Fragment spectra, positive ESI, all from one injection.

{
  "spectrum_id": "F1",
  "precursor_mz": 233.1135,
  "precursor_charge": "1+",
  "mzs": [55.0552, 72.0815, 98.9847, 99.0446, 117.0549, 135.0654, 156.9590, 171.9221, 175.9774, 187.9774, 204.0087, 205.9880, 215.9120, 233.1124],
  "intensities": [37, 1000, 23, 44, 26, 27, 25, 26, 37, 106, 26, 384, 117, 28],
  "assignment": ["", "C4H10N+", "", "C5H7O2+", "", "", "", "", "", "", "", "", "", "precursor"]
}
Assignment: C9H17N2O5+; most likely C9H16N2O5 as [M+H]+. No structure assigned. Retention 0.4 min.
Chance of each structure for C9H16N2O5 [M+H]+: 0.43 H-val-asp-oh, CC(C)C(N)C(=O)NC(CC(=O)O)C(=O)O | 0.57 none of these

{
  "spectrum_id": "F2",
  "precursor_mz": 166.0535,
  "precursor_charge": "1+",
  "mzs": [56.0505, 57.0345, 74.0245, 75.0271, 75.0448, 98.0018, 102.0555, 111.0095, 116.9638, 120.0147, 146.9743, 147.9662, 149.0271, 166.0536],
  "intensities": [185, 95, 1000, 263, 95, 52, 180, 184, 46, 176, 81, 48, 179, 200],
  "assignment": ["C3H6N+", "C3H5O+", "C2H4NO2+", "", "C3H7O2+", "", "C4H8NO2+", "", "", "", "", "", "C5H9O3S+", "precursor"]
}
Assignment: C5H12NO3S+; most likely C5H11NO3S as [M+H]+. No structure assigned. Retention 1.1 min.
Chance of each structure for C5H11NO3S [M+H]+: 0.46 Methionine sulfoxide, C[S+]([O-])CCC(N)C(=O)O | 0.54 none of these

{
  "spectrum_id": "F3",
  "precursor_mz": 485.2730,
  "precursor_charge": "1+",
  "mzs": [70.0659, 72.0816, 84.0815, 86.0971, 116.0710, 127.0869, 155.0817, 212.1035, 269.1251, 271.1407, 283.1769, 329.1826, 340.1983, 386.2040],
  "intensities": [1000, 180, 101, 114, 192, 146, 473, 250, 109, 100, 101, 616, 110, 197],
  "assignment": ["C4H8N+", "C4H10N+", "C5H10N+", "C5H12N+", "C5H10NO2+", "C6H11N2O+", "C7H11N2O2+", "C9H14N3O3+", "C11H17N4O4+", "C11H19N4O4+", "", "C14H25N4O5+", "C15H26N5O4+", "C16H28N5O6+"]
}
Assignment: C21H37N6O7+; most likely C21H36N6O7 as [M+H]+. No structure assigned. Likely class: Polypeptides. Retention 8.2 min.

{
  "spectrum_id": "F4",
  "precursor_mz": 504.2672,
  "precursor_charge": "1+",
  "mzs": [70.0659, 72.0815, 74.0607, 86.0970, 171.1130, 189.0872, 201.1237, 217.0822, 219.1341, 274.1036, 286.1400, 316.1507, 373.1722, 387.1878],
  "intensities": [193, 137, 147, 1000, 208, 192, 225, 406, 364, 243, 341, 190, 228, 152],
  "assignment": ["C4H8N+", "C4H10N+", "C3H8NO+", "C5H12N+", "C8H15N2O2+", "C7H13N2O4+", "C9H17N2O3+", "C8H13N2O5+", "C9H19N2O4+", "C10H16N3O6+", "C12H20N3O5+", "C13H22N3O6+", "C15H25N4O7+", "C16H27N4O7+"]
}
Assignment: C21H38N5O9+; most likely C21H37N5O9 as [M+H]+. No structure assigned. Retention 8.2 min.

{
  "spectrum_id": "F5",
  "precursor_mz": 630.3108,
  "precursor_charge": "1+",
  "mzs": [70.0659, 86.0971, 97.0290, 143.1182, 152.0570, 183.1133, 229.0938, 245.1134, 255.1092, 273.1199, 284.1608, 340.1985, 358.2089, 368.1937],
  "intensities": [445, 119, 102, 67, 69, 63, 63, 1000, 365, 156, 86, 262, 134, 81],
  "assignment": ["C4H8N+", "C5H12N+", "C5H5O2+", "C7H15N2O+", "C5H6N5O+", "C9H15N2O2+", "", "C10H17N2O5+", "", "", "C13H22N3O4+", "", "", ""]
}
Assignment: C26H44N7O11+; most likely C26H43N7O11 as [M+H]+. No structure assigned. Retention 8.4 min.

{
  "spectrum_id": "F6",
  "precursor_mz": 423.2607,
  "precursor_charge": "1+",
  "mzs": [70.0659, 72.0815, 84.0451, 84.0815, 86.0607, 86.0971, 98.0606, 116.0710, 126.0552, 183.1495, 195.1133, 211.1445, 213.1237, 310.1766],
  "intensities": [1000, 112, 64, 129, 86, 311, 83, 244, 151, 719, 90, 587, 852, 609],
  "assignment": ["C4H8N+", "C4H10N+", "C4H6NO+", "C5H10N+", "C4H8NO+", "C5H12N+", "C5H8NO+", "C5H10NO2+", "C6H8NO2+", "C10H19N2O+", "C10H15N2O2+", "C11H19N2O2+", "C10H17N2O3+", "C15H24N3O4+"]
}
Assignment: C21H35N4O5+; most likely C21H34N4O5 as [M+H]+. No structure assigned. Retention 8.0 min.
Chance of each structure for C21H34N4O5 [M+H]+: 0.12 CC(C)CC(N)C(=O)N1CCCC1C(=O)N1CCCC1C(=O)N1CCCC1C(=O)O (in silico) | 0.09 CCC(C)C(N)C(=O)N1CCCC1C(=O)N1CCCC1C(=O)N1CCCC1C(=O)O (in silico) | 0.79 none of these

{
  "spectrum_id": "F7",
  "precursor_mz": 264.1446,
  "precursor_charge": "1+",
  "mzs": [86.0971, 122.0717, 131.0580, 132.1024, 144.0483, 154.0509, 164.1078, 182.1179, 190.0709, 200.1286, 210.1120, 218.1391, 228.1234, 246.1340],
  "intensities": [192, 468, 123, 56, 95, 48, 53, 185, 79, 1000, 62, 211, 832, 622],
  "assignment": ["C5H12N+", "", "", "C6H14NO2+", "", "", "C10H14NO+", "C10H16NO2+", "C7H12NO5+", "C10H18NO3+", "", "C10H20NO4+", "C11H18NO4+", "C11H20NO5+"]
}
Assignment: C11H22NO6+; most likely C11H21NO6 as [M+H]+. No structure assigned. Retention 5.8 min.
Chance of each structure for C11H21NO6 [M+H]+: 0.11 CC(C)CC(NCC(=O)C(O)C(O)CO)C(=O)O | 0.06 CC(C)CC(NCC1(O)OCC(O)C1O)C(=O)O (in silico) | 0.83 none of these

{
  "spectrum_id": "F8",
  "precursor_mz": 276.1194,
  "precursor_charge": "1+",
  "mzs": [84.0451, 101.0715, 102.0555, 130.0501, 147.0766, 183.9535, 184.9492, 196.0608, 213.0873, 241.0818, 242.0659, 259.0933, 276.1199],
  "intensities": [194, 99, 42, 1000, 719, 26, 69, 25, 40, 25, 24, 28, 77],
  "assignment": ["C4H6NO+", "C4H9N2O+", "C4H8NO2+", "C5H8NO3+", "C5H11N2O3+", "", "", "", "C9H13N2O4+", "", "", "", "precursor"]
}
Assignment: The ion is C10H18N3O6+. Retention 0.3 min.

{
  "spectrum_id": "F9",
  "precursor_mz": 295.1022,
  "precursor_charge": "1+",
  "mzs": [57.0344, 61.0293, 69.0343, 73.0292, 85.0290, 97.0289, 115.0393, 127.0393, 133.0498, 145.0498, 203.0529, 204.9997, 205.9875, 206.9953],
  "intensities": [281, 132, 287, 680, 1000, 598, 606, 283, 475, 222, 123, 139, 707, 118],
  "assignment": ["C3H5O+", "C2H5O2+", "C4H5O+", "C3H5O2+", "C4H5O2+", "C5H5O2+", "C5H7O3+", "C6H7O3+", "C5H9O4+", "C6H9O4+", "", "", "", ""]
}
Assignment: The ion is C11H19O9+. Retention 0.1 min.

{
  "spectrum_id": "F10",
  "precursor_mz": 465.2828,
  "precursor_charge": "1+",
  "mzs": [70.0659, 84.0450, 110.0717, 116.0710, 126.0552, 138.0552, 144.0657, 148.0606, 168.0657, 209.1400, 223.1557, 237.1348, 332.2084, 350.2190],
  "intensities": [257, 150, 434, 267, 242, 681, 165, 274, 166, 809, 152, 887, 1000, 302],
  "assignment": ["C4H8N+", "C4H6NO+", "C5H8N3+", "C5H10NO2+", "C6H8NO2+", "C7H8NO2+", "C6H10NO3+", "C5H10NO4+", "C8H10NO3+", "", "", "C11H17N4O2+", "C17H26N5O2+", "C17H28N5O3+"]
}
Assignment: C22H37N6O5+; most likely C22H36N6O5 as [M+H]+. No structure assigned. Retention 7.5 min.

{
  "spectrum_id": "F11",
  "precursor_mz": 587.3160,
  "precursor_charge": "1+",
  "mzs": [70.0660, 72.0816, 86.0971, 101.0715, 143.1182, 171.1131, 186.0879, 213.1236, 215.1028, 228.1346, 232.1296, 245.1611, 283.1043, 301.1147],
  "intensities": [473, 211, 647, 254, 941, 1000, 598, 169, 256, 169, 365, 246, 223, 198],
  "assignment": ["C4H8N+", "C4H10N+", "C5H12N+", "C4H9N2O+", "C7H15N2O+", "C8H15N2O2+", "C7H12N3O3+", "C10H17N2O3+", "C9H15N2O4+", "C10H18N3O3+", "C9H18N3O4+", "C10H21N4O3+", "", "C11H17N4O6+"]
}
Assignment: C24H43N8O9+; most likely C24H42N8O9 as [M+H]+. No structure assigned. Retention 8.4 min.

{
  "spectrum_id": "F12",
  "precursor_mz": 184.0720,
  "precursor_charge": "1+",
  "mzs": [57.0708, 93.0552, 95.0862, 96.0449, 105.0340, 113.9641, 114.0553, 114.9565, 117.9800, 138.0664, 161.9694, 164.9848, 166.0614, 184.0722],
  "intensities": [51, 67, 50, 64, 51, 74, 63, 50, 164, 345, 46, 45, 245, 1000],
  "assignment": ["C4H9+", "", "", "C5H6NO+", "", "", "C5H8NO2+", "", "", "C6H8N3O+", "", "", "C7H8N3O2+", "precursor"]
}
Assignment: C7H10N3O3+; most likely C7H9N3O3 as [M+H]+. No structure assigned. Retention 0.7 min.
Chance of each structure for C7H9N3O3 [M+H]+: 0.43 Cc1nc(N)[nH]c(=O)c1CC(=O)O | 0.57 none of these

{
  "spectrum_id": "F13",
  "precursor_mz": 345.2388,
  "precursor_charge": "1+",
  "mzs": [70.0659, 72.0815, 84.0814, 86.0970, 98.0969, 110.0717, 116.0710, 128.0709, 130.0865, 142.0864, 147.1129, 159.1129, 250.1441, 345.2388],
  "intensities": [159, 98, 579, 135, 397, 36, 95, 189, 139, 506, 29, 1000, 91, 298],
  "assignment": ["C4H8N+", "C4H10N+", "C5H10N+", "C5H12N+", "C6H12N+", "", "C5H10NO2+", "C6H10NO2+", "C6H12NO2+", "C7H12NO2+", "", "C7H15N2O2+", "C14H20NO3+", "precursor"]
}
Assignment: C17H33N2O5+ fits the precursor and fragments; [M+H]+ of C17H32N2O5. Structure not assigned. Retention 8.3 min.

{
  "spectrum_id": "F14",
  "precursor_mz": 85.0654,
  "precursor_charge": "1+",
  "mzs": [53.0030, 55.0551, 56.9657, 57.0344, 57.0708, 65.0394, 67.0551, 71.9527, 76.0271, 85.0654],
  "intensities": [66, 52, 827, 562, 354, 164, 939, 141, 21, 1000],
  "assignment": ["", "C4H7+", "", "C3H5O+", "C4H9+", "", "C5H7+", "", "", "precursor"]
}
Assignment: C5H9O+; most likely C5H8O as [M+H]+. No structure assigned. Retention 5.4 min.
Chance of each structure for C5H8O [M+H]+: 0.25 Cyclopentanone, O=C1CCCC1 | 0.75 none of these

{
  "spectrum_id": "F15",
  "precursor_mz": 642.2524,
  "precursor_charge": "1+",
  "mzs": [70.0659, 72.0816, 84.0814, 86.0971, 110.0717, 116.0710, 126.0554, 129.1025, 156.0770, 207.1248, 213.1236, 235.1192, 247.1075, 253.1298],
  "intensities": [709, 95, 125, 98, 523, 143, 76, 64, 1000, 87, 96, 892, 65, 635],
  "assignment": ["C4H8N+", "C4H10N+", "C5H10N+", "C5H12N+", "C5H8N3+", "C5H10NO2+", "C6H8NO2+", "C6H13N2O+", "C6H10N3O2+", "C10H15N4O+", "C10H17N2O3+", "", "", ""]
}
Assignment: The ion is C29H36N7O10+. Retention 8.3 min.

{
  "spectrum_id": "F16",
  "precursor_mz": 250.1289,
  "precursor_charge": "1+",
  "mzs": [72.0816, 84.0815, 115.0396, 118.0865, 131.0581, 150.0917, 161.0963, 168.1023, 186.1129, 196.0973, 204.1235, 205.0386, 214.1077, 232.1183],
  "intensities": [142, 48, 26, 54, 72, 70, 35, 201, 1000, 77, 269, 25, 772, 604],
  "assignment": ["C4H10N+", "C5H10N+", "", "C5H12NO2+", "", "C9H12NO+", "", "C9H14NO2+", "C9H16NO3+", "C10H14NO3+", "C9H18NO4+", "", "C10H16NO4+", "C10H18NO5+"]
}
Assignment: C10H20NO6+; most likely C10H19NO6 as [M+H]+. No structure assigned. Likely class: Carboxylic acids and derivatives. Retention 1.3 min.
Chance of each structure for C10H19NO6 [M+H]+: 0.14 CC(C)C(NCC1(O)OCC(O)C1O)C(=O)O (in silico) | 0.13 CC(C)C(NCC(=O)C(O)C(O)CO)C(=O)O | 0.04 O=C(O)CCCCNCC1(O)OCC(O)C1O | 0.69 none of these

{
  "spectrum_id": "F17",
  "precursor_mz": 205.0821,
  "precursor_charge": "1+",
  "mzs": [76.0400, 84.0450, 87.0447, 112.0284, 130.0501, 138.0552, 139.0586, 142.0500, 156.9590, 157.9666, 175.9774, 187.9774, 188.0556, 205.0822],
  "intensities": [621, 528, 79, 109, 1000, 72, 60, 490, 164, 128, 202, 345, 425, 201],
  "assignment": ["C2H6NO2+", "C4H6NO+", "C4H7O2+", "", "C5H8NO3+", "", "", "C6H8NO3+", "", "", "", "", "C7H10NO5+", "precursor"]
}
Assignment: C7H13N2O5+; most likely C7H12N2O5 as [M+H]+. No structure assigned. Retention 0.2 min.
Chance of each structure for C7H12N2O5 [M+H]+: 0.20 Glutamylglycine, NC(CCC(=O)NCC(=O)O)C(=O)O | 0.80 none of these

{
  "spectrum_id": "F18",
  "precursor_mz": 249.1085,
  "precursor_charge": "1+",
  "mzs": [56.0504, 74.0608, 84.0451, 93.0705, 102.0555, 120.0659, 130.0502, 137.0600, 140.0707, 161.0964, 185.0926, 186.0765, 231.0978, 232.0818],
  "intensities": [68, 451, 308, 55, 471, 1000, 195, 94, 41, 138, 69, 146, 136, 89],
  "assignment": ["C3H6N+", "C3H8NO+", "C4H6NO+", "C7H9+", "C4H8NO2+", "C4H10NO3+", "C5H8NO3+", "C8H9O2+", "C7H10NO2+", "", "C8H13N2O3+", "C8H12NO4+", "C9H15N2O5+", "C9H14NO6+"]
}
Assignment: C9H17N2O6+; most likely C9H16N2O6 as [M+H]+. No structure assigned. Retention 0.7 min.
Chance of each structure for C9H16N2O6 [M+H]+: 0.43 gamma-glutamylthreonine, CC(O)C(NC(=O)CCC(N)C(=O)O)C(=O)O | 0.57 none of these

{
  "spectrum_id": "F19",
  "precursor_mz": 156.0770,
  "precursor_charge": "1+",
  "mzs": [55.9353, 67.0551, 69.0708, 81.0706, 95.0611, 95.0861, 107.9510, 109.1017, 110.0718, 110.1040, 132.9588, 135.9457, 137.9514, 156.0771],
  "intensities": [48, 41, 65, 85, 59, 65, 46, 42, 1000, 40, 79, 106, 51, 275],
  "assignment": ["", "C5H7+", "C5H9+", "", "C5H7N2+", "", "", "", "C5H8N3+", "", "", "", "", "precursor"]
}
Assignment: C6H10N3O2+; most likely C6H9N3O2 as [M+H]+. No structure assigned. Retention 2.8 min.
Chance of each structure for C6H9N3O2 [M+H]+: 0.35 histidine, NC(Cc1c[nH]cn1)C(=O)O | 0.05 Cc1ncc(N)n1CC(=O)O (in silico) | 0.04 3-Imidazolyl-alanine, NC(Cc1ncc[nH]1)C(=O)O | 0.56 none of these

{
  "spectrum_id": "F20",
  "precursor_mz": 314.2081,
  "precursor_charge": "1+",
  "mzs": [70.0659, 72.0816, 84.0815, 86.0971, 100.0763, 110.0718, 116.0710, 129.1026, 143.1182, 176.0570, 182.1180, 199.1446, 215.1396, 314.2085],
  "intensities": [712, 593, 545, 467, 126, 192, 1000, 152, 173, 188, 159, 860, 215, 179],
  "assignment": ["C4H8N+", "C4H10N+", "C5H10N+", "C5H12N+", "C5H10NO+", "C5H8N3+", "C5H10NO2+", "C6H13N2O+", "C7H15N2O+", "", "C10H16NO2+", "C10H19N2O2+", "C10H19N2O3+", "precursor"]
}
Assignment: C15H28N3O4+; most likely C15H27N3O4 as [M+H]+. No structure assigned. Retention 8.0 min.

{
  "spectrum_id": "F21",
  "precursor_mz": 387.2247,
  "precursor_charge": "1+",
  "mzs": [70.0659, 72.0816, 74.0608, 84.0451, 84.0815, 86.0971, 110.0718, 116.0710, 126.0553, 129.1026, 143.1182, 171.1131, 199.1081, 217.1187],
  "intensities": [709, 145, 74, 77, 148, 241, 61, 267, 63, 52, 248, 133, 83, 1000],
  "assignment": ["C4H8N+", "C4H10N+", "C3H8NO+", "C4H6NO+", "C5H10N+", "C5H12N+", "C5H8N3+", "C5H10NO2+", "C6H8NO2+", "C6H13N2O+", "C7H15N2O+", "C8H15N2O2+", "C9H15N2O3+", "C9H17N2O4+"]
}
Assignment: C17H31N4O6+; most likely C17H30N4O6 as [M+H]+. No structure assigned. Likely class: Polypeptides. Retention 8.1 min.
Chance of each structure for C17H30N4O6 [M+H]+: 0.07 CCC(C)C(NC(=O)CN)C(=O)N1CCCC1C(=O)NC(C(=O)O)C(C)O (in silico) | 0.03 CC(C)CC(NC(=O)CN)C(=O)N1CCCC1C(=O)NC(C(=O)O)C(C)O (in silico) | 0.90 none of these

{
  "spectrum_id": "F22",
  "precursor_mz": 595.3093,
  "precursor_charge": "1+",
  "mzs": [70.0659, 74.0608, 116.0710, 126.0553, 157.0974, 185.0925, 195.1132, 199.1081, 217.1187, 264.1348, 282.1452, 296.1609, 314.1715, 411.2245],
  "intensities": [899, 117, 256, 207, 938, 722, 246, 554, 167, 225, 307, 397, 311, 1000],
  "assignment": ["C4H8N+", "C3H8NO+", "C5H10NO2+", "C6H8NO2+", "C7H13N2O2+", "C8H13N2O3+", "C10H15N2O2+", "C9H15N2O3+", "C9H17N2O4+", "C13H18N3O3+", "C13H20N3O4+", "C14H22N3O4+", "C14H24N3O5+", "C19H31N4O6+"]
}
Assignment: C27H43N6O9+; most likely C27H42N6O9 as [M+H]+. No structure assigned. Likely class: Polypeptides. Retention 7.8 min.
Chance of each structure for C27H42N6O9 [M+H]+: 0.22 CC(O)C(NC(=O)C1CCCN1C(=O)C1CCCN1C(=O)C1CCCN1C(=O)C(N)CO)C(=O)N1CCCC1C(=O)O (in silico) | 0.78 none of these

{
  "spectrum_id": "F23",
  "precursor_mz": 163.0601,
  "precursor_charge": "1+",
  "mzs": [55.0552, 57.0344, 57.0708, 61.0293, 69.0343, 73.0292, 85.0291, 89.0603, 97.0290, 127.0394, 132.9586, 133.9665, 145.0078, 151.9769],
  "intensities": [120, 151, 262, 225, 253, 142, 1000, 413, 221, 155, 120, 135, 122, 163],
  "assignment": ["C4H7+", "C3H5O+", "C4H9+", "C2H5O2+", "C4H5O+", "C3H5O2+", "C4H5O2+", "C4H9O2+", "C5H5O2+", "C6H7O3+", "", "", "", ""]
}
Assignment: The ion is C6H11O5+. Retention 0.2 min.

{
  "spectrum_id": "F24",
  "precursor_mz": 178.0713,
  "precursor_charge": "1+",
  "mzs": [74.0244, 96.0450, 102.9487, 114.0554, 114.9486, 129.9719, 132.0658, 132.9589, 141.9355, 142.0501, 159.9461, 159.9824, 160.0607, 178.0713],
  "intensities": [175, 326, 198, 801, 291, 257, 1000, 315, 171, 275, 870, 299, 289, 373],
  "assignment": ["C2H4NO2+", "C5H6NO+", "", "C5H8NO2+", "", "", "C5H10NO3+", "", "", "C6H8NO3+", "", "", "C6H10NO4+", "precursor"]
}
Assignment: C6H12NO5+; most likely C6H11NO5 as [M+H]+. No structure assigned. Likely class: Carboxylic acids and derivatives. Retention 0.3 min.

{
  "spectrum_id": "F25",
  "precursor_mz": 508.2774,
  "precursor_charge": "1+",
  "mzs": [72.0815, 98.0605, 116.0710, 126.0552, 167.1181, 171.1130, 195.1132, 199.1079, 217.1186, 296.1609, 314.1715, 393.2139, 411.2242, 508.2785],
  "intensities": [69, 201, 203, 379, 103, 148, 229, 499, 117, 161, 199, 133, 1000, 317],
  "assignment": ["C4H10N+", "C5H8NO+", "C5H10NO2+", "C6H8NO2+", "C9H15N2O+", "C8H15N2O2+", "C10H15N2O2+", "C9H15N2O3+", "C9H17N2O4+", "C14H22N3O4+", "C14H24N3O5+", "C19H29N4O5+", "C19H31N4O6+", "precursor"]
}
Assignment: C24H38N5O7+; most likely C24H37N5O7 as [M+H]+. No structure assigned. Retention 7.8 min.
Chance of each structure for C24H37N5O7 [M+H]+: 0.13 CC(O)C(NC(=O)C1CCCN1C(=O)C1CCCN1C(=O)C1CCCN1)C(=O)N1CCCC1C(=O)O (in silico) | 0.10 CC(O)C(NC(=O)C1CCCN1C(=O)C1CCCN1)C(=O)N1CCCC1C(=O)N1CCCC1C(=O)O | 0.77 none of these

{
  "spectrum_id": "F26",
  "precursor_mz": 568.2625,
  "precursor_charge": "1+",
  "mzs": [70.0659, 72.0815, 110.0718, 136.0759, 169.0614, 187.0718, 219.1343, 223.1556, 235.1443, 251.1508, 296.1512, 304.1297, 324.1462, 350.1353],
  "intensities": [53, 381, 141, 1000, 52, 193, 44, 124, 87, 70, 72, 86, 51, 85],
  "assignment": ["C4H8N+", "C4H10N+", "C5H8N3+", "C8H10NO+", "C7H9N2O3+", "C7H11N2O4+", "C9H19N2O4+", "", "C13H19N2O2+", "", "", "C15H18N3O4+", "C16H22NO6+", "C16H20N3O6+"]
}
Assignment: C25H38N5O10+; most likely C25H37N5O10 as [M+H]+. No structure assigned. Retention 8.1 min.
Chance of each structure for C25H37N5O10 [M+H]+: 0.13 CC(C)C(NC(=O)C(Cc1ccc(O)cc1)NC(=O)CNC(=O)C(N)CCC(=O)O)C(=O)NC(C(=O)O)C(C)O (in silico) | 0.87 none of these

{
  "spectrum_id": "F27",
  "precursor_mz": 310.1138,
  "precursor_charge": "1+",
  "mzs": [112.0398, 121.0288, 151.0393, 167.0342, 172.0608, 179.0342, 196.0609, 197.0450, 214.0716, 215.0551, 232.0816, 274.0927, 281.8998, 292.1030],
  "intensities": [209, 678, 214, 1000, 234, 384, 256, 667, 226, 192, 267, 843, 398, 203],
  "assignment": ["C5H6NO2+", "C7H5O2+", "C8H7O3+", "C8H7O4+", "C7H10NO4+", "C9H7O4+", "C9H10NO4+", "C9H9O5+", "C9H12NO5+", "C9H11O6+", "C9H14NO6+", "C11H16NO7+", "", "C11H18NO8+"]
}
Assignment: Putatively N-acetylneuraminate (C11H19NO9, [M+H]+): CC(O)=NC1C(O)CC(O)(C(=O)O)OC1C(O)C(O)CO. Retention 0.6 min.

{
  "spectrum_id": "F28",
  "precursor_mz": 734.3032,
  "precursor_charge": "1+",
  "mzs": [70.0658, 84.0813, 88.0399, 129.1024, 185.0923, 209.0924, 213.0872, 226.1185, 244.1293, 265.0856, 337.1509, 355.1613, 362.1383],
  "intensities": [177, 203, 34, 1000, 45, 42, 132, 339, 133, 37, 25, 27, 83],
  "assignment": ["C4H8N+", "C5H10N+", "", "C6H13N2O+", "C8H13N2O3+", "C10H13N2O3+", "C9H13N2O4+", "", "C10H18N3O4+", "", "", "", ""]
}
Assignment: The ion is C29H48N7O13S+. Retention 8.1 min.

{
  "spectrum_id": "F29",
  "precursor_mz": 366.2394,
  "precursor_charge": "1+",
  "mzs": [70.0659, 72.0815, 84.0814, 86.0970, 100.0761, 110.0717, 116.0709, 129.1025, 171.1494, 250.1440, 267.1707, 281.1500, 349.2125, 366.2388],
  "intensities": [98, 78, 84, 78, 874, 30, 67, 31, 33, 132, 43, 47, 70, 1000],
  "assignment": ["C4H8N+", "C4H10N+", "C5H10N+", "C5H12N+", "C5H10NO+", "", "C5H10NO2+", "", "", "C14H20NO3+", "C14H23N2O3+", "C14H21N2O4+", "C19H29N2O4+", "precursor"]
}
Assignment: C19H32N3O4+; most likely C19H31N3O4 as [M+H]+. No structure assigned. Retention 8.1 min.
Chance of each structure for C19H31N3O4 [M+H]+: 0.21 COc1cc(CCC(=O)NCCCCNCCCNC(C)=O)ccc1O (in silico) | 0.79 none of these

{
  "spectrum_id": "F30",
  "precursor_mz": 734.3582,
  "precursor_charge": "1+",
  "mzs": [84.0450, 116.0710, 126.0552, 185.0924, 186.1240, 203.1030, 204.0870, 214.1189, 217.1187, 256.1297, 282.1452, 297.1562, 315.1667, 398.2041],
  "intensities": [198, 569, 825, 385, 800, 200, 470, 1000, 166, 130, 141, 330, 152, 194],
  "assignment": ["C4H6NO+", "C5H10NO2+", "C6H8NO2+", "C8H13N2O3+", "C8H16N3O2+", "C8H15N2O4+", "C8H14NO5+", "C9H16N3O3+", "C9H17N2O4+", "C11H18N3O4+", "C13H20N3O4+", "", "", ""]
}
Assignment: C30H52N7O14+; most likely C30H51N7O14 as [M+H]+. No structure assigned. Likely class: Carboxylic acids and derivatives. Retention 7.6 min.

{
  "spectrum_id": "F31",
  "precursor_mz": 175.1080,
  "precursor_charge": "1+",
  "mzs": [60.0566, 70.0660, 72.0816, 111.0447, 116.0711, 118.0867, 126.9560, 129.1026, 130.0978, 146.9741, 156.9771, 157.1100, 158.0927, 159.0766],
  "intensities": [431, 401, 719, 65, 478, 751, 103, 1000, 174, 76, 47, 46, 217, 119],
  "assignment": ["", "C4H8N+", "C4H10N+", "", "C5H10NO2+", "C5H12NO2+", "", "C6H13N2O+", "", "", "", "", "", "C6H11N2O3+"]
}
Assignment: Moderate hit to Gly-Val, CC(C)C(NC(=O)CN)C(=O)O; C7H14N2O3 as [M+H]+. The formula is firmer than the structure. Retention 1.2 min.

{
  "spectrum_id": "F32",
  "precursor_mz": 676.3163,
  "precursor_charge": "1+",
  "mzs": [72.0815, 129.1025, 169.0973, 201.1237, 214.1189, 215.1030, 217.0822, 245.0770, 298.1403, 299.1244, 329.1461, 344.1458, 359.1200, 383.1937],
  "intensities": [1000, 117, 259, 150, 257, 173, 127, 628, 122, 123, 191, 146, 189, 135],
  "assignment": ["C4H10N+", "C6H13N2O+", "C8H13N2O2+", "C9H17N2O3+", "C9H16N3O3+", "C9H15N2O4+", "C8H13N2O5+", "C9H13N2O6+", "C13H20N3O5+", "C13H19N2O6+", "", "", "", ""]
}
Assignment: C27H46N7O13+; most likely C27H45N7O13 as [M+H]+. No structure assigned. Retention 8.1 min.

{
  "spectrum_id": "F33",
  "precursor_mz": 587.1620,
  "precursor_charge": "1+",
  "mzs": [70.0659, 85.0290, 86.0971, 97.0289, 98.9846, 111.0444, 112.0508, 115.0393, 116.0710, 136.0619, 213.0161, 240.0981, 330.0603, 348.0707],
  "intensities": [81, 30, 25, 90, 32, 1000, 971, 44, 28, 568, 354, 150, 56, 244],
  "assignment": ["C4H8N+", "C4H5O2+", "C5H12N+", "C5H5O2+", "", "C6H7O2+", "C4H6N3O+", "C5H7O3+", "C5H10NO2+", "", "", "", "", ""]
}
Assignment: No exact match. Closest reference: a known compound, Nc1ccn(C2OC(CO)C(OP(=O)(O)OCC3OC(n4cnc5c(N)ncnc54)C(O)C3O)C2O)c(=O)n1 ([M+H]+ 573.1453), shifted by +14.0157 (+CH2). So [M+H]+ of C20H27N8O11P. The link is tentative. Retention 7.8 min.

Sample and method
Source given for the study: C57BL/6
Acquired on: Q-Exactive
Study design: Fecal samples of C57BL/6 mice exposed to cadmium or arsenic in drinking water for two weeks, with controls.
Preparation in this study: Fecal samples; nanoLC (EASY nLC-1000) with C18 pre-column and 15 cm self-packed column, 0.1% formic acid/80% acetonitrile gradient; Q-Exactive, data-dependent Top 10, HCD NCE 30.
Method: nanoLC Q-Exactive positive DDA
Project: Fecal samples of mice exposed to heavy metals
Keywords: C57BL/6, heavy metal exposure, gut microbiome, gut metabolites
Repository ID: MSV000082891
